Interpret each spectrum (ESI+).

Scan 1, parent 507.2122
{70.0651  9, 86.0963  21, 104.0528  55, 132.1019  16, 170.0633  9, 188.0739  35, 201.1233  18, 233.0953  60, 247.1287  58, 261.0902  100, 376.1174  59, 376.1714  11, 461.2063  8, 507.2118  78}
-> C20H35N4O9S+; most likely C20H34N4O9S as [M+H]+. No structure assigned. Class: Polypeptides. (p = 0.99). RT = 4.4 min.
Assigned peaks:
70.0651 = C4H8N+
86.0963 = C5H12N+
104.0528 = C4H10NS+
132.1019 = C6H14NO2+
170.0633 = C8H12NOS+
188.0739 = C8H14NO2S+
201.1233 = C9H17N2O3+
247.1287 = C10H19N2O5+
376.1174 = C14H22N3O7S+
376.1714 = C15H26N3O8+
461.2063 = C19H33N4O7S+
507.2118 = C20H35N4O9S+ (precursor)
Ranked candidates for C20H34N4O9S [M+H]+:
0.07 CSCCC(N)C(=O)NC(CCC(=O)O)C(=O)NC(CC(=O)O)C(=O)NC(CC(C)C)C(=O)O (in silico)
0.05 CCC(C)C(NC(=O)C(CC(=O)O)NC(=O)C(CCC(=O)O)NC(=O)C(N)CCSC)C(=O)O (in silico)
0.88 something else

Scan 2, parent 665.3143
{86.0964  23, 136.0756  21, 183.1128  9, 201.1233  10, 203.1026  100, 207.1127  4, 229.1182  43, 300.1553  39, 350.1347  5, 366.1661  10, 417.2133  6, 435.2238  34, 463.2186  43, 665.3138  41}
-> C30H45N6O11+; most likely C30H44N6O11 as [M+H]+. No structure assigned. Class: Polypeptides. (p = 0.99). RT = 4.4 min.
Assigned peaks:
86.0964 = C5H12N+
136.0756 = C8H10NO+
183.1128 = C9H15N2O2+
201.1233 = C9H17N2O3+
203.1026 = C8H15N2O4+
207.1127 = C11H15N2O2+
229.1182 = C10H17N2O4+
300.1553 = C13H22N3O5+
350.1347 = C16H20N3O6+
366.1661 = C17H24N3O6+
417.2133 = C21H29N4O5+
435.2238 = C21H31N4O6+
463.2186 = C22H31N4O7+
665.3138 = C30H45N6O11+ (precursor)
Ranked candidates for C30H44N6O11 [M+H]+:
0.17 CC(C)CC(N)C(=O)NC(CC(=O)O)C(=O)NC(C)C(=O)NC(Cc1ccc(O)cc1)C(=O)N1CCCC1C(=O)NC(CO)C(=O)O (in silico)
0.83 something else

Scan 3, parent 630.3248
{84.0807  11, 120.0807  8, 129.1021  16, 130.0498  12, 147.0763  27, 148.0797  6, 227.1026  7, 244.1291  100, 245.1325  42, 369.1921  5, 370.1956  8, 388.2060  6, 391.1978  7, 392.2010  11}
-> C30H44N7O8+; most likely C30H43N7O8 as [M+H]+. No structure assigned. Class: Polypeptides. (p = 0.95). RT = 4.4 min.
Assigned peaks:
84.0807 = C5H10N+
120.0807 = C8H10N+
129.1021 = C6H13N2O+
130.0498 = C5H8NO3+
147.0763 = C5H11N2O3+
227.1026 = C10H15N2O4+
244.1291 = C10H18N3O4+
369.1921 = C20H25N4O3+
391.1978 = C19H27N4O5+
Ranked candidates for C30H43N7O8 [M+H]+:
0.18 NCCCCC(NC(=O)C1CCC(=O)N1)C(=O)NC(Cc1ccccc1)C(=O)N1CCCC1C(=O)NC(CCC(N)=O)C(=O)O (in silico)
0.82 something else

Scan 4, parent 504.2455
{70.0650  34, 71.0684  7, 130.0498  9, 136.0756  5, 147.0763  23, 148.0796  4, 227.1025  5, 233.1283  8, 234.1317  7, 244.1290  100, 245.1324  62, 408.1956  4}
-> C24H34N5O7+; most likely C24H33N5O7 as [M+H]+. No structure assigned. Class: Polypeptides. (p = 0.95). RT = 4.4 min.
Assigned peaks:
70.0650 = C4H8N+
130.0498 = C5H8NO3+
136.0756 = C8H10NO+
147.0763 = C5H11N2O3+
227.1025 = C10H15N2O4+
233.1283 = C13H17N2O2+
244.1290 = C10H18N3O4+
245.1324 = C19H17+
Ranked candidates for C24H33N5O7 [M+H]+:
0.23 NC(=O)CCC(NC(=O)C1CCCN1C(=O)C(Cc1ccc(O)cc1)NC(=O)C1CCCN1)C(=O)O (in silico)
0.77 something else

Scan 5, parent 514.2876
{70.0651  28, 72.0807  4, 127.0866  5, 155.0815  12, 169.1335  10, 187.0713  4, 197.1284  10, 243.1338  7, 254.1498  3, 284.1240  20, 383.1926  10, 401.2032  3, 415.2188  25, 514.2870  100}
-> C23H40N5O8+; most likely C23H39N5O8 as [M+H]+. No structure assigned. (p = 0.97). RT = 4.5 min.
Assigned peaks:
70.0651 = C4H8N+
72.0807 = C4H10N+
127.0866 = C6H11N2O+
155.0815 = C7H11N2O2+
169.1335 = C9H17N2O+
187.0713 = C7H11N2O4+
197.1284 = C10H17N2O2+
243.1338 = C11H19N2O4+
254.1498 = C12H20N3O3+
284.1240 = C12H18N3O5+
383.1926 = C17H27N4O6+
401.2032 = C17H29N4O7+
415.2188 = C18H31N4O7+
514.2870 = C23H40N5O8+ (precursor)
Ranked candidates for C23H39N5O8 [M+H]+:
0.09 CC(C)CC(NC(=O)C(CCC(=O)O)NC(=O)CNC(=O)C1CCCN1C(=O)C(N)C(C)C)C(=O)O (in silico)
0.04 CCC(C)C(NC(=O)C(CCC(=O)O)NC(=O)CNC(=O)C1CCCN1C(=O)C(N)C(C)C)C(=O)O (in silico)
0.87 something else

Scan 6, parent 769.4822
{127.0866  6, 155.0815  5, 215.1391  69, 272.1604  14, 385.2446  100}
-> Composition C36H65N8O10+; not identified further. Class: Polypeptides. (p = 0.99). RT = 4.5 min.
Assigned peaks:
127.0866 = C6H11N2O+
155.0815 = C7H11N2O2+
215.1391 = C10H19N2O3+
272.1604 = C12H22N3O4+

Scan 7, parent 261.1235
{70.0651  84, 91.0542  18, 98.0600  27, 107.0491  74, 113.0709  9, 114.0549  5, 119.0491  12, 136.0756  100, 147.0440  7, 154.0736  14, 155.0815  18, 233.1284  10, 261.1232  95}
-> Level 2: cyclo(tyrosyl-prolyl) | C14H16N2O3 | [M+H]+ | O=C1C(Cc2ccc(O)cc2)N=C(O)C2CCCN12. Compound class: Carboxylic acids and derivatives. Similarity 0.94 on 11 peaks. RT = 4.6 min.
Assigned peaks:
70.0651 = C4H8N+ pyrrolinium (proline/pyrrolidine immonium)
98.0600 = C5H8NO+
107.0491 = C7H7O+ hydroxybenzyl
113.0709 = C5H9N2O+
119.0491 = C8H7O+
136.0756 = C8H10NO+ tyrosine immonium
147.0440 = C9H7O2+
154.0736 = C7H10N2O2+•
155.0815 = C7H11N2O2+ (*C1N=C(O)C2CCCN2C1=O)
233.1284 = C13H17N2O2+
261.1232 = C14H17N2O3+ (precursor)

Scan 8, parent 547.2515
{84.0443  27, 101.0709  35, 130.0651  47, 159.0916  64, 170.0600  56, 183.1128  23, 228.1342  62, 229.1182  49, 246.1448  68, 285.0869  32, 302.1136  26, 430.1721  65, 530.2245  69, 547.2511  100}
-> C25H35N6O8+; most likely C25H34N6O8 as [M+H]+. No structure assigned. Class: Polypeptides. (p = 0.98). RT = 4.6 min.
Assigned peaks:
84.0443 = C4H6NO+
101.0709 = C4H9N2O+
130.0651 = C9H8N+
159.0916 = C10H11N2+
170.0600 = C11H8NO+
183.1128 = C9H15N2O2+
228.1342 = C10H18N3O3+
229.1182 = C10H17N2O4+
246.1448 = C10H20N3O4+
285.0869 = C15H13N2O4+
302.1136 = C15H16N3O4+
430.1721 = C20H24N5O6+
530.2245 = C25H32N5O8+
547.2511 = C25H35N6O8+ (precursor)
Ranked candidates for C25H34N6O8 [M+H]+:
0.22 CC(C)C(NC(=O)C(CCC(N)=O)NC(=O)C(CC(=O)O)NC(=O)C(N)Cc1c[nH]c2ccccc12)C(=O)O (in silico)
0.78 something else

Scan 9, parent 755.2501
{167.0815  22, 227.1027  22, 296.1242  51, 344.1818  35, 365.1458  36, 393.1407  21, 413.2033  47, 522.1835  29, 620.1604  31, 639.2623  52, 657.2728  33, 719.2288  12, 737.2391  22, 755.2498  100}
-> Level 4: C34H41ClF2N4O11 | [M+H]+. RT = 4.6 min.
Assigned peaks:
657.2728 = C33H39F2N4O8+
719.2288 = C34H38ClF2N4O9+
737.2391 = C34H40ClF2N4O10+
755.2498 = C34H42ClF2N4O11+ (precursor)

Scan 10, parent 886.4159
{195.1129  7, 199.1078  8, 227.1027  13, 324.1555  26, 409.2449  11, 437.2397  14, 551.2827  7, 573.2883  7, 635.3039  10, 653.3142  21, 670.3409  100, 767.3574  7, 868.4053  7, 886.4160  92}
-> Not annotated. RT = 4.6 min

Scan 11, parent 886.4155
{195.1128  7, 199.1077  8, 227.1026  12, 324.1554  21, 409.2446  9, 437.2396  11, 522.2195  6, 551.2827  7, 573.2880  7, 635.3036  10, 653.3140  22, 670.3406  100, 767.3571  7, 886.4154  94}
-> Unassigned. RT = 4.6 min

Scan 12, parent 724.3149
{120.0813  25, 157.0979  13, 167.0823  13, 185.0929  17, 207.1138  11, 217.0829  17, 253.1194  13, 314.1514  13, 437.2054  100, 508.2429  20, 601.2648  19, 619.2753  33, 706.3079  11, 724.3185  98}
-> C31H46N7O13+; most likely C31H45N7O13 as [M+H]+. No structure assigned. (p = 0.91). RT = 4.6 min.
Assigned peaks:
120.0813 = C8H10N+
157.0979 = C7H13N2O2+
167.0823 = C8H11N2O2+
185.0929 = C8H13N2O3+
217.0829 = C9H9N6O+
253.1194 = C13H13N6+
508.2429 = C28H34N3O6+
724.3185 = C31H46N7O13+ (precursor)

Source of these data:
Source: Escherichia coli
Instrument: Orbitrap Fusion Lumos
Preparation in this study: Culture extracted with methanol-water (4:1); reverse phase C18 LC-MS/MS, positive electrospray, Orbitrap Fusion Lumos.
Sample: method: C18 reverse phase, positive ESI, Orbitrap Fusion Lumos; extract: methanol-water (4:1); strain: BL21(DE3); genotype: expressing Bifidobacterium bile salt hydrolase; material: bacterial culture; treatment: untreated; bile acid set: conjugated (TG)
Project: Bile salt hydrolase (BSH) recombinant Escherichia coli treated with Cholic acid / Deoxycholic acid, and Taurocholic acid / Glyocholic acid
